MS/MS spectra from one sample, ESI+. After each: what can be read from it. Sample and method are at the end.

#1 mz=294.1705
93.0699=7 "C7H9+"
101.0598=5 "C5H9O2+"
125.0961=7 "C8H13O+"
139.0753=6 "C8H11O2+"
151.0753=6 "C9H11O2+"
157.1222=6 "C9H17O2+"
165.0911=19 "C10H13O2+"
177.0910=5 "C11H13O2+"
189.0909=15 "C12H13O2+"
189.1271=7 "C13H17O+"
203.1065=14 "C13H15O2+ (loss of C3H9NO2)"
213.1275=10 "C15H17O+ (loss of CH7NO3)"
215.1068=18 "C14H15O2+ (loss of C2H9NO2)"
217.1224=15 "C14H17O2+ (loss of C2H7NO2)"
231.1382=97 "C15H19O2+ (loss of CH5NO2)"
241.1225=31 "C16H17O2+ (loss of 2 H2O + NH3)"
259.1330=94 "C16H19O3+ (loss of H2O + NH3)"
277.1436=100 "C16H21O4+ (loss of NH3)"
Annotation?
C16H24NO4+; most likely C16H20O4 as [M+NH4]+. No structure assigned. Confidence 0.98. Eluted at 548 s.
Candidates for C16H20O4 [M+NH4]+, with the chance of each: CC1=C(C)C(=O)C(CCC2(C)CCC(=O)O2)=C(C)C1=O, p=0.24 | CC(=CCC1=C(C)C(=O)C(C)=C(C)C1=O)CCC(=O)O, p=0.16 | other, p=0.60

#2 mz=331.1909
81.0701=20 "C6H9+"
83.0493=21 "C5H7O+"
93.0699=20 "C7H9+"
95.0492=19 "C6H7O+"
95.0855=22 "C7H11+"
105.0699=21 "C8H9+"
107.0856=29 "C8H11+"
109.0648=19 "C7H9O+"
119.0855=21 "C9H11+"
133.1012=20 "C10H13+"
135.0804=19 "C9H11O+"
151.0755=19 "C9H11O2+"
157.1011=19 "C12H13+"
171.1168=54 "C13H15+"
271.1692=30 "C18H23O2+ (loss of C2H4O2)"
285.1850=20 "C19H25O2+ (loss of CH2O2)"
313.1799=38 "C20H25O3+ (loss of H2O)"
331.1902=100 "precursor"
Annotation?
Composition C20H27O4+; not identified further. Confidence 1.00. Eluted at 549 s.

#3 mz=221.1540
93.0698=16 "C7H9+"
95.0855=17 "C7H11+"
105.0699=17 "C8H9+"
109.1012=28 "C8H13+"
111.0805=23 "C7H11O+"
119.0855=21 "C9H11+"
123.0804=17 "C8H11O+ (loss of C6H10O)"
133.1012=23 "C10H13+ (loss of C4H8O2)"
139.0754=28 "C8H11O2+ (loss of C6H10)"
147.1167=19 "C11H15+ (loss of C3H6O2)"
161.0961=29 "C11H13O+ (loss of C3H8O)"
161.1326=28 "C12H17+ (loss of C2H4O2)"
163.0753=21 "C10H11O2+ (loss of C4H10)"
165.0911=16 "C10H13O2+ (loss of C4H8)"
189.1276=17 "C13H17O+ (loss of CH4O)"
203.1065=17
203.1431=19 "C14H19O+ (loss of H2O)"
221.1535=100 "precursor"
What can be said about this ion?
Composition C14H21O2+; not identified further. Confidence 1.00. Eluted at 548 s.

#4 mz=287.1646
83.0493=59 "C5H7O+"
93.0700=4 "C7H9+"
107.0491=5 "C7H7O+"
109.1012=6 "C8H13+"
137.0961=20 "C9H13O+"
149.0598=100 "C9H9O2+"
151.0755=4 "C9H11O2+"
161.0962=5 "C11H13O+"
177.0910=7 "C11H13O2+"
189.0910=8 "C12H13O2+ (loss of C6H10O)"
203.0705=4 "C12H11O3+ (loss of C6H12)"
203.1066=20 "C13H15O2+ (loss of C5H8O)"
205.1225=9 "C13H17O2+ (loss of C5H6O)"
227.1430=4 "C16H19O+ (loss of C2H4O2)"
231.1016=10 "C14H15O3+ (loss of C4H8)"
245.1537=24 "C16H21O2+ (loss of C2H2O)"
269.1540=6 "C18H21O2+ (loss of H2O)"
287.1644=79 "precursor"
Annotation?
Composition C18H23O3+; not identified further. Confidence 1.00. Eluted at 553 s.

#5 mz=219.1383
79.0545=23 "C6H7+"
91.0543=28 "C7H7+"
95.0492=23 "C6H7O+"
105.0700=29 "C8H9+"
107.0492=19 "C7H7O+"
107.0856=58 "C8H11+"
109.0648=41 "C7H9O+"
119.0855=15 "C9H11+"
131.0855=17 "C10H11+ (loss of C4H8O2)"
133.1012=28 "C10H13+ (loss of C4H6O2)"
135.0804=100 "C9H11O+ (loss of C5H8O)"
136.0883=19 "C9H12O+•"
143.0856=14 "C11H11+ (loss of C3H8O2)"
159.1169=40 "C12H15+ (loss of C2H4O2)"
161.0962=80 "C11H13O+ (loss of C3H6O)"
173.1326=19 "C13H17+ (loss of CH2O2)"
201.1275=15 "C14H17O+ (loss of H2O)"
219.1382=50 "precursor"
Which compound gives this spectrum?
Composition C14H19O2+; not identified further. Confidence 1.00. Eluted at 554 s.

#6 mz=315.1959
107.0855=10 "C8H11+"
119.0855=14 "C9H11+"
121.1012=10 "C9H13+"
133.1012=9 "C10H13+"
135.0804=30 "C9H11O+"
145.1012=10 "C11H13+"
157.1012=9 "C12H13+"
159.1169=17 "C12H15+"
171.1167=9 "C13H15+"
209.1327=9 "C16H17+"
241.0976=95
251.1797=16 "C19H23+ (loss of CH2O2 + H2O)"
269.1538=10 "C18H21O2+ (loss of C2H6O)"
279.1741=13 "C20H23O+ (loss of 2 H2O)"
283.1078=32
297.1495=9
297.1846=96 "C20H25O2+ (loss of H2O)"
315.1951=100 "precursor"
What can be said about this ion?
Composition C20H27O3+; not identified further. Confidence 1.00. Eluted at 549 s.

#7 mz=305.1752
83.0493=11 "C5H7O+"
95.0856=12 "C7H11+"
107.0856=26 "C8H11+"
109.0649=19 "C7H9O+"
109.1013=11 "C8H13+"
119.0856=12 "C9H11+"
125.0962=26 "C8H13O+"
149.0599=19 "C9H9O2+"
151.0755=11 "C9H11O2+"
153.0911=67 "C9H13O2+"
163.0754=48 "C10H11O2+"
195.1016=100 "C11H15O3+"
229.1226=12 "C15H17O2+ (loss of C3H8O2)"
245.1535=15 "C16H21O2+ (loss of C2H4O2)"
247.1331=18 "C15H19O3+ (loss of C3H6O)"
287.1646=41 "C18H23O3+ (loss of H2O)"
288.1679=13
305.1750=64 "precursor"
What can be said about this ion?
Composition C18H25O4+; not identified further. Confidence 1.00. Eluted at 553 s.

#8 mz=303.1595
93.0699=16 "C7H9+"
95.0492=19 "C6H7O+"
95.0856=19 "C7H11+"
107.0856=20 "C8H11+"
109.0649=21 "C7H9O+"
109.1013=20 "C8H13+"
119.0857=17 "C9H11+"
123.0804=15 "C8H11O+"
133.1014=15 "C10H13+"
137.0597=64 "C8H9O2+"
137.0961=72 "C9H13O+"
149.0598=21 "C9H9O2+"
165.0547=67 "C9H9O3+"
219.1016=24 "C13H15O3+ (loss of C5H8O)"
243.1378=20 "C16H19O2+ (loss of C2H4O2)"
285.1485=24 "C18H21O3+ (loss of H2O)"
285.1846=19
303.1588=100 "precursor"
Annotation?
Composition C18H23O4+; not identified further. Confidence 1.00. Eluted at 553 s.

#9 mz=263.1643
81.0701=24 "C6H9+"
83.0857=100 "C6H11+"
93.0700=22 "C7H9+"
97.0649=19 "C6H9O+"
107.0856=51 "C8H11+"
109.0649=80 "C7H9O+"
111.0805=20 "C7H11O+"
119.0856=15 "C9H11+"
125.0961=19 "C8H13O+"
137.0598=33 "C8H9O2+"
139.1118=27 "C9H15O+"
159.1169=19 "C12H15+"
181.1223=25 "C11H17O2+ (loss of C5H6O)"
203.1432=22 "C14H19O+ (loss of C2H4O2)"
205.1226=17 "C13H17O2+ (loss of C3H6O)"
221.1537=22 "C14H21O2+ (loss of C2H2O)"
245.1539=19 "C16H21O2+ (loss of H2O)"
263.1639=45 "precursor"
Annotation?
Composition C16H23O3+; not identified further. Confidence 1.00. Eluted at 559 s.

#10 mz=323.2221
79.0544=27 "C6H7+"
81.0701=31 "C6H9+"
91.0543=42 "C7H7+"
93.0699=41 "C7H9+"
95.0856=27 "C7H11+"
105.0699=39 "C8H9+"
107.0856=33 "C8H11+"
119.0856=42 "C9H11+"
121.1012=67 "C9H13+"
131.0856=36 "C10H11+"
133.1012=100 "C10H13+"
135.1168=44 "C10H15+"
145.1012=34 "C11H13+"
147.1168=73 "C11H15+"
171.1168=34 "C13H15+"
213.1638=88 "C16H21+"
231.1745=87
323.2215=58 "precursor"
Annotation?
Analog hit: Dihydrotestosterone | CC12CCC3C(CCC4CC(=O)CCC43C)C1CCC2O | [M+H]+ | delta +31.9898 | +O2. 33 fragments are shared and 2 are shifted. Ion C19H31O4+, neutral C19H30O4. The scaffold is a hypothesis. Eluted at 551 s.

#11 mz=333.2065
81.0701=12 "C6H9+"
95.0856=11 "C7H11+"
107.0855=18 "C8H11+"
109.1012=11 "C8H13+"
119.0856=11 "C9H11+"
121.1011=13 "C9H13+"
133.1011=12 "C10H13+"
135.0804=11 "C9H11O+"
145.1011=13 "C11H13+"
157.1013=14 "C12H13+"
171.1167=12 "C13H15+"
173.1324=11 "C13H17+"
199.1116=10 "C14H15O+"
217.1225=12 "C14H17O2+"
273.1841=14 "C18H25O2+ (loss of C2H4O2)"
277.1434=12 "C16H21O4+ (loss of C4H8)"
315.1950=24 "C20H27O3+ (loss of H2O)"
333.2054=100 "precursor"
Identity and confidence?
Composition C20H29O4+; not identified further. Confidence 1.00. Eluted at 562 s.

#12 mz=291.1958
95.0855=16 "C7H11+"
107.0855=18 "C8H11+"
109.0284=100 "C6H5O2+"
109.1012=17 "C8H13+"
119.0857=12 "C9H11+"
121.1012=14 "C9H13+"
123.0804=15 "C8H11O+"
151.0754=36 "C9H11O2+"
171.1169=12 "C13H15+"
175.0753=21 "C11H11O2+"
189.0908=14 "C12H13O2+"
189.1273=12 "C13H17O+"
215.1432=16 "C15H19O+ (loss of C3H8O2)"
231.1381=62 "C15H19O2+ (loss of C3H8O)"
233.1537=26 "C15H21O2+ (loss of C3H6O)"
259.1329=16
273.1851=19 "C18H25O2+ (loss of H2O)"
291.1955=26 "precursor"
What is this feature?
Composition C18H27O3+; not identified further. Confidence 0.99. Eluted at 562 s.

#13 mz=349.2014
81.0700=15 "C6H9+"
95.0855=14 "C7H11+"
107.0856=19 "C8H11+"
109.0648=19 "C7H9O+"
109.1012=14 "C8H13+"
119.0855=15 "C9H11+"
121.1012=24 "C9H13+"
135.0805=15 "C9H11O+"
145.1012=19 "C11H13+"
163.1118=83 "C11H15O+"
189.1274=21 "C13H17O+"
213.1275=15 "C15H17O+"
215.1070=18 "C14H15O2+"
229.1586=16 "C16H21O+"
271.1692=40 "C18H23O2+ (loss of C2H6O3)"
289.1797=48 "C18H25O3+ (loss of C2H4O2)"
331.1905=100 "C20H27O4+ (loss of H2O)"
349.2008=26 "precursor"
Which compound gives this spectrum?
C20H29O5+; most likely C20H28O5 as [M+H]+. No structure assigned. Confidence 0.94. Eluted at 564 s.

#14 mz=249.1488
81.0701=9 "C6H9+"
95.0492=9 "C6H7O+"
105.0700=7 "C8H9+"
107.0856=11 "C8H11+"
109.0648=14 "C7H9O+"
119.0856=8 "C9H11+"
133.1012=10 "C10H13+"
137.0597=39 "C8H9O2+"
147.1167=6 "C11H15+"
161.0963=7 "C11H13O+ (loss of C4H8O2)"
161.1326=7 "C12H17+ (loss of C3H4O3)"
171.1169=8 "C13H15+ (loss of C2H6O3)"
175.1118=7 "C12H15O+ (loss of C3H6O2)"
189.1274=14 "C13H17O+ (loss of C2H4O2)"
203.1433=7 "C14H19O+ (loss of CH2O2)"
217.1226=8 "C14H17O2+ (loss of CH4O)"
231.1383=12 "C15H19O2+ (loss of H2O)"
249.1488=100 "precursor"
Annotation?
Composition C15H21O3+; not identified further. Confidence 1.00. Eluted at 556 s.

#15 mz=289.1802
93.0699=5 "C7H9+"
107.0856=5 "C8H11+"
109.0648=7 "C7H9O+"
121.0649=5 "C8H9O+"
121.1012=9 "C9H13+"
145.1013=5 "C11H13+"
147.0805=6 "C10H11O+"
149.0598=100 "C9H9O2+"
149.0959=9 "C10H13O+"
151.0755=7 "C9H11O2+"
173.0963=6 "C12H13O+"
187.1117=7 "C13H15O+"
189.1274=13 "C13H17O+"
191.1066=8 "C12H15O2+ (loss of C6H10O)"
205.1224=5 "C13H17O2+ (loss of C5H8O)"
229.1588=10 "C16H21O+ (loss of C2H4O2)"
271.1692=23 "C18H23O2+ (loss of H2O)"
289.1798=47 "precursor"
What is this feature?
Composition C18H25O3+; not identified further. Confidence 1.00. Eluted at 566 s.

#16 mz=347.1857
81.0701=59 "C6H9+"
95.0856=55 "C7H11+"
105.0699=45 "C8H9+"
107.0856=65 "C8H11+"
109.0649=70 "C7H9O+"
109.1013=43 "C8H13+"
119.0856=41 "C9H11+"
121.1012=43 "C9H13+"
133.1012=53 "C10H13+"
143.0854=44 "C11H11+"
151.0754=55 "C9H11O2+"
161.0961=80 "C11H13O+"
187.1116=44 "C13H15O+"
203.1066=92 "C13H15O2+"
245.1538=55 "C16H21O2+"
287.1639=67 "C18H23O3+ (loss of C2H4O2)"
329.1744=42 "C20H25O4+ (loss of H2O)"
347.1848=100 "precursor"
Best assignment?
Composition C20H27O5+; not identified further. Confidence 1.00. Eluted at 557 s.

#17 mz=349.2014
81.0701=51 "C6H9+"
93.0700=44 "C7H9+"
95.0855=55 "C7H11+"
105.0699=33 "C8H9+"
107.0856=49 "C8H11+"
109.0649=39 "C7H9O+"
109.1013=51 "C8H13+"
119.0855=45 "C9H11+"
121.1012=38 "C9H13+"
123.0804=31 "C8H11O+"
133.1011=29 "C10H13+"
135.0806=30 "C9H11O+"
145.1010=35 "C11H13+"
149.0961=30 "C10H13O+"
173.0962=43 "C12H13O+"
313.1802=31 "C20H25O3+ (loss of 2 H2O)"
331.1907=54 "C20H27O4+ (loss of H2O)"
349.2004=100 "precursor"
What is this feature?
Composition C20H29O5+; not identified further. Confidence 1.00. Eluted at 550 s.

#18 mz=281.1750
81.0701=18 "C6H9+"
95.0856=17 "C7H11+"
107.0856=24 "C8H11+"
109.1013=24 "C8H13+"
111.0440=13 "C6H7O2+"
119.0856=15 "C9H11+"
137.0597=100 "C8H9O2+"
139.0753=16 "C8H11O2+"
147.1170=12 "C11H15+"
161.0963=12 "C11H13O+"
165.0909=12 "C10H13O2+"
185.1325=13 "C14H17+ (loss of C2H8O4)"
189.1272=13 "C13H17O+ (loss of C3H8O3)"
203.1432=21 "C14H19O+ (loss of C2H6O3)"
221.1535=29 "C14H21O2+ (loss of C2H4O2)"
249.1487=40 "C15H21O3+ (loss of CH4O)"
267.1593=44 "C15H23O4+ (loss of CH2)"
281.1730=16 "precursor"
What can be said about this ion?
C16H25O4+; most likely C16H24O4 as [M+H]+. No structure assigned. Confidence 0.90. Eluted at 557 s.

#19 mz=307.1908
81.0701=13 "C6H9+"
93.0699=13 "C7H9+"
95.0856=16 "C7H11+"
107.0856=21 "C8H11+"
109.1012=16 "C8H13+"
119.0856=16 "C9H11+"
121.1013=15 "C9H13+"
125.0961=14 "C8H13O+"
145.1012=14 "C11H13+"
191.1431=15 "C13H19O+"
197.1325=12 "C15H17+"
219.1380=51 "C14H19O2+ (loss of C4H8O2)"
243.1381=13 "C16H19O2+ (loss of C2H8O2)"
247.1332=17 "C15H19O3+ (loss of C3H8O)"
247.1696=19 "C16H23O2+ (loss of C2H4O2)"
275.1646=22 "C17H23O3+ (loss of CH4O)"
289.1802=26 "C18H25O3+ (loss of H2O)"
307.1906=100 "precursor"
Best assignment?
Composition C18H27O4+; not identified further. Confidence 0.99. Eluted at 566 s.

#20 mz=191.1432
81.0700=2 "C6H9+"
91.0541=1
93.0698=1
95.0854=10 "C7H11+ (loss of C6H8O)"
107.0854=1 "C8H11+ (loss of C5H8O)"
109.0647=1
111.0803=1
121.0647=27 "C8H9O+ (loss of C5H10)"
131.0854=1
133.1010=6 "C10H13+ (loss of C3H6O)"
135.0802=2 "C9H11O+ (loss of C4H8)"
173.1324=1 "C13H17+ (loss of H2O)"
176.1194=2
191.1428=100 "precursor"
Which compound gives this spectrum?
Composition C13H19O+; not identified further. Confidence 1.00. Eluted at 554 s.

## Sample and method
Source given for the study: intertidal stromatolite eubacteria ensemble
Mass spectrometer: Q Exactive
Preparation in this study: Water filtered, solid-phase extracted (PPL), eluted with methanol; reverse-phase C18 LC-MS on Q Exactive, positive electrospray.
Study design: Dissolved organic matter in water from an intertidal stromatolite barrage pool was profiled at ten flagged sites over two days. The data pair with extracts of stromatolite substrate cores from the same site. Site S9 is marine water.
Setting: marine water
Method: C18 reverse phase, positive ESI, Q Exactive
Extract: methanol (100%)
Site: S9
Material: pool water (dissolved organic matter)
Data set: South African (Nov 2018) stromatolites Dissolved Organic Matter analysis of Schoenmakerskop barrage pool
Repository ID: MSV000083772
